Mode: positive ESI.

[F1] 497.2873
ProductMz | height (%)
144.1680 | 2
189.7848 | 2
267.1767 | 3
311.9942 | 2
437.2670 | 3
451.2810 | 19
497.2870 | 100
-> The ion is C28H42NaO6+. Confidence 0.94. Retention 12.8 min.
Annotated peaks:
- 437.2670 C26H38NaO4+
- 451.2810 C27H40NaO4+
- 497.2870 C28H42NaO6+ precursor

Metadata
Source: Solanum capsicoides
Instrument: Q Exactive Plus
Preparation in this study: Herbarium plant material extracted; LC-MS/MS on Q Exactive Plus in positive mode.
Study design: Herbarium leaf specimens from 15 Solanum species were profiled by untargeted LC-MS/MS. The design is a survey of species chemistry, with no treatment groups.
Method: positive mode, Q Exactive Plus
Material: herbarium plant specimen
Project: RFA Herbarium Solanum samples 2018
